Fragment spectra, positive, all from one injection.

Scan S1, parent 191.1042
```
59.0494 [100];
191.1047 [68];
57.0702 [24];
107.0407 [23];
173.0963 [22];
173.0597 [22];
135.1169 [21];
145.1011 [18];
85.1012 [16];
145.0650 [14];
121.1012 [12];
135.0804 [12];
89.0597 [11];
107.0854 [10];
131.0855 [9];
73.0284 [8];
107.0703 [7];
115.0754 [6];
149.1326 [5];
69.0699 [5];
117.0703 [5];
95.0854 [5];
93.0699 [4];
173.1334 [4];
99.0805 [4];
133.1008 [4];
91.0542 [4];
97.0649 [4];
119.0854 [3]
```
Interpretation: The ion is C10H16NaO2+. Estimated probability 0.93. It comes off at 137 s.

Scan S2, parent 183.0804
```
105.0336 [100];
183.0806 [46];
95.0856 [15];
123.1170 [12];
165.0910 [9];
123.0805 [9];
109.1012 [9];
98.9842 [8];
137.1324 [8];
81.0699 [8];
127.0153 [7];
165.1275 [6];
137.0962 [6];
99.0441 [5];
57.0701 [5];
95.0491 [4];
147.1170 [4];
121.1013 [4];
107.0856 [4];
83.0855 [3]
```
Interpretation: Likely formula C13H10O ([M+H]+, ion C13H11O+). Estimated probability 0.98. It comes off at 157 s.
Candidates for C13H10O [M+H]+, with the chance of each: Benzophenone, O=C(c1ccccc1)c1ccccc1 (36%); something else (64%)

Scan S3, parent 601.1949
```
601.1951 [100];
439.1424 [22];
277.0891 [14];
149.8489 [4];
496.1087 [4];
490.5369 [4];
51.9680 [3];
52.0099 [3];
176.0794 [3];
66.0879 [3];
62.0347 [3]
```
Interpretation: Likely formula C21H38O18 ([M+Na]+, ion C21H38NaO18+). Class: Glycerolipids. Estimated probability 0.97. It comes off at 162 s.

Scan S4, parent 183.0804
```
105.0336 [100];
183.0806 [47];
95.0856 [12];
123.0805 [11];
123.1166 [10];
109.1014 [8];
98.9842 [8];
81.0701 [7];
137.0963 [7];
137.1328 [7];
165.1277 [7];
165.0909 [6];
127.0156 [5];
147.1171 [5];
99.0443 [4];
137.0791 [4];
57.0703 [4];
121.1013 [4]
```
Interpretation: Likely formula C13H10O ([M+H]+, ion C13H11O+). Estimated probability 0.97. It comes off at 179 s.
Candidates for C13H10O [M+H]+, with the chance of each: Benzophenone, O=C(c1ccccc1)c1ccccc1 (36%); something else (64%)

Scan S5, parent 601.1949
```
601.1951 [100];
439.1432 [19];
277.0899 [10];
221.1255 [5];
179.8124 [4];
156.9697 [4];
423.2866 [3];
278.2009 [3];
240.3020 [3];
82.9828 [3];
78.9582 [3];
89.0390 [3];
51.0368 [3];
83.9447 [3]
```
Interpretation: Likely formula C21H38O18 ([M+Na]+, ion C21H38NaO18+). Class: Glycerolipids. Estimated probability 0.96. It comes off at 209 s.

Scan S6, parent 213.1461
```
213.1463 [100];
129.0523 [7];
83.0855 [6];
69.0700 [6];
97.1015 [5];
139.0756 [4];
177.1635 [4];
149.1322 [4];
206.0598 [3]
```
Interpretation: Likely formula C10H22O3 ([M+Na]+, ion C10H22NaO3+). Class: Organooxygen compounds. Another ion of the same compound would help confirm this. Estimated probability 0.92. It comes off at 307 s.

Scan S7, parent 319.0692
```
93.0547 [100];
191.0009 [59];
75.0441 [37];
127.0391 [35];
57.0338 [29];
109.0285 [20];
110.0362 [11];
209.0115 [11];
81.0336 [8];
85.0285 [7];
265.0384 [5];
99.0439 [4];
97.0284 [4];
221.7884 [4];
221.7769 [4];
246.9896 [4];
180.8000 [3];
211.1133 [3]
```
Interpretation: Likely formula C9H18O10S ([M+H]+, ion C9H19O10S+). Class: Glycerolipids. Estimated probability 0.98. It comes off at 380 s.
Candidates for C9H18O10S [M+H]+, with the chance of each: O=S(=O)(O)CC1OC(OCC(O)CO)C(O)C(O)C1O (48%); O=S(=O)(O)CC1OC(OC(CO)CO)C(O)C(O)C1O (12%); something else (40%)

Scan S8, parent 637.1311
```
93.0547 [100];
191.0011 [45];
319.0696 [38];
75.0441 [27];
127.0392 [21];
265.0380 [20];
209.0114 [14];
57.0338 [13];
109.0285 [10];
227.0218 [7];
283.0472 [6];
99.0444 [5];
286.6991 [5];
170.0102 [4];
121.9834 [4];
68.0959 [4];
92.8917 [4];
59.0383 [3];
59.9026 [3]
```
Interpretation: The ion is C18H37O20S2+. Class: Glycerolipids. Estimated probability 0.98. It comes off at 388 s.
Candidates for C9H18O10S [2M+H]+, with the chance of each: O=S(=O)(O)CC1OC(OCC(O)CO)C(O)C(O)C1O (30%); O=S(=O)(O)CC1OC(OC(CO)CO)C(O)C(O)C1O (13%); something else (57%)

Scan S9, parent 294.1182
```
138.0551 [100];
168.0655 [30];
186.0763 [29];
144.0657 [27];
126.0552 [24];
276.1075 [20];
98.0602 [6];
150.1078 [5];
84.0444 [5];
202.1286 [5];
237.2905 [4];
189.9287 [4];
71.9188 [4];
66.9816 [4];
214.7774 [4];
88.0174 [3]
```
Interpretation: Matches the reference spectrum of N-Acetylmuramic Acid. Formula C11H19NO8, ion [M+H]+, structure C1(CO)OC(O)C(NC(C)=O)C(OC(C)C(=O)O)C1O. Isomers are not excluded. Compound class: Organic oxygen compounds > Organooxygen compounds. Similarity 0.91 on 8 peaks. It comes off at 390 s.

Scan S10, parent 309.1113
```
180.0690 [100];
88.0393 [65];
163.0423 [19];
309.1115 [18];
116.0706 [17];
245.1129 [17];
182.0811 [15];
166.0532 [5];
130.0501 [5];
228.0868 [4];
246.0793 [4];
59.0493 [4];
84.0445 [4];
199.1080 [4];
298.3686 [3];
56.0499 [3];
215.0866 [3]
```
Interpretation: Likely formula C11H20N2O6S ([M+H]+, ion C11H21N2O6S+). Class: Carboxylic acids and derivatives. Estimated probability 0.98. It comes off at 395 s.

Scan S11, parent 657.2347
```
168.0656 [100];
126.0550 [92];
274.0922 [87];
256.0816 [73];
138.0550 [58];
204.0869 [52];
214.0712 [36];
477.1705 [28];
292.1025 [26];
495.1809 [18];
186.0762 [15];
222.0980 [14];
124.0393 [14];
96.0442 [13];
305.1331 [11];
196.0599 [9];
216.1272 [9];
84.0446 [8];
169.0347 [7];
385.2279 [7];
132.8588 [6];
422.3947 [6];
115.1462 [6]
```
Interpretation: The ion is C25H41N2O18+. Class: Organooxygen compounds. Estimated probability 1.00. It comes off at 398 s.

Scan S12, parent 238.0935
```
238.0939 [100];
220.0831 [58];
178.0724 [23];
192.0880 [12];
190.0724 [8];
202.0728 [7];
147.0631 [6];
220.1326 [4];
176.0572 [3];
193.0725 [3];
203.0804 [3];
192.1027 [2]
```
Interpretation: Likely formula C9H11N5O3 ([M+H]+, ion C9H12N5O3+). Class: Pteridines and derivatives. Estimated probability 0.96. It comes off at 401 s.
Candidates for C9H11N5O3 [M+H]+, with the chance of each: Biopterin, CC(O)C(O)c1cnc2[nH]c(=N)nc(O)c2n1 (25%); 2-amino-6-(2,3-dihydroxypropyl)-3H-pteridin-4-one, Nc1nc2ncc(CC(O)CO)nc2c(=O)[nH]1 (in silico) (6%); something else (69%)

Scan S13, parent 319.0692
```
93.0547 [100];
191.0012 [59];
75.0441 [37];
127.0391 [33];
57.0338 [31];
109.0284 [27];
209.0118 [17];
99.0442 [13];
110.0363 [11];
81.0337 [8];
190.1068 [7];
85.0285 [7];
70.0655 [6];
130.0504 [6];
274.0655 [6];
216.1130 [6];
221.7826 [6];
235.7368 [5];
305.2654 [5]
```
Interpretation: Likely formula C9H18O10S ([M+H]+, ion C9H19O10S+). Class: Glycerolipids. Estimated probability 0.97. It comes off at 402 s.
Candidates for C9H18O10S [M+H]+, with the chance of each: O=S(=O)(O)CC1OC(OCC(O)CO)C(O)C(O)C1O (48%); O=S(=O)(O)CC1OC(OC(CO)CO)C(O)C(O)C1O (12%); something else (40%)

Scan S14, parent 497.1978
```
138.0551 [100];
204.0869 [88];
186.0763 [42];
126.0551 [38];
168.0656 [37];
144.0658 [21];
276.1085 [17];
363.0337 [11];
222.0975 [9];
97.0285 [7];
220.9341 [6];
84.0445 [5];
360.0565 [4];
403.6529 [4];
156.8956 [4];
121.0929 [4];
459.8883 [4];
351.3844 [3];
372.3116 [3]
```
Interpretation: (NAG)(NAM)-None, C19H32N2O13, [M+H]+, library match (level 2). SMILES CC(=O)NC1C(OC2C(CO)OC(O)C(NC(C)=O)C2OC(C)C(=O)O)OC(CO)C(O)C1O A positional isomer or stereoisomer could give the same spectrum. Belongs to Organic oxygen compounds > Organooxygen compounds. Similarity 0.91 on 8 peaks. It comes off at 402 s.

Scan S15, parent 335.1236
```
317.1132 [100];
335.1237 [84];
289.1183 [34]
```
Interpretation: Tentative composition C16H19N2O6+. Another ion of the same compound would help confirm this. Estimated probability 0.79. It comes off at 413 s.

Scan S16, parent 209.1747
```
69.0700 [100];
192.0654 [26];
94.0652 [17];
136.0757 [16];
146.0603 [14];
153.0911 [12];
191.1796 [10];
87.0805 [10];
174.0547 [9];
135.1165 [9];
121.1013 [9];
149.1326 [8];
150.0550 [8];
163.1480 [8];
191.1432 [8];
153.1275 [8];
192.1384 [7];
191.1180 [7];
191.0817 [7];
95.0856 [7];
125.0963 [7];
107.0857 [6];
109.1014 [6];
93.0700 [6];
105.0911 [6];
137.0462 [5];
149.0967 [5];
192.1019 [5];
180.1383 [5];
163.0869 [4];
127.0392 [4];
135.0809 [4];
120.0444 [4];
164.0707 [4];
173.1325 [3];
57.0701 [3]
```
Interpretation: The ion is C10H25O4+. Another ion of the same compound would help confirm this. Estimated probability 0.94. It comes off at 414 s.

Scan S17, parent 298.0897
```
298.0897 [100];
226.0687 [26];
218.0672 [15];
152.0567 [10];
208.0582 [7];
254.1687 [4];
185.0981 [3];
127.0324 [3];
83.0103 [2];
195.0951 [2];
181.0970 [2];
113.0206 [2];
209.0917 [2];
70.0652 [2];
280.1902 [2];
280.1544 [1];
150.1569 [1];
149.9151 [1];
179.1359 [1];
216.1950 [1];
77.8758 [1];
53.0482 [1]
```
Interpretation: The ion is C11H17NNaO7+. Estimated probability 0.92. It comes off at 418 s.
Candidates for C11H17NO7 [M+Na]+, with the chance of each: CC(=O)NC1C2COC(O2)C(O)C1OC(C)C(=O)O (12%); CC(O)=NC1C2OCC(O2)C(O)C1OC(C)C(=O)O (7%); something else (81%)

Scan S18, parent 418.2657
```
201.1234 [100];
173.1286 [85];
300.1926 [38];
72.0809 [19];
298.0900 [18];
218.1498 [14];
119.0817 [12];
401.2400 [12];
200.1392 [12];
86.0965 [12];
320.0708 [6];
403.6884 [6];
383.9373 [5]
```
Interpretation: The ion is C18H36N5O6+. Class: Carboxylic acids and derivatives. Estimated probability 0.99. It comes off at 419 s.

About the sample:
Source given for the study: environmental samples
Method: laboratory 24
Extract: PPL solid-phase extraction
Material: algae extract
Study: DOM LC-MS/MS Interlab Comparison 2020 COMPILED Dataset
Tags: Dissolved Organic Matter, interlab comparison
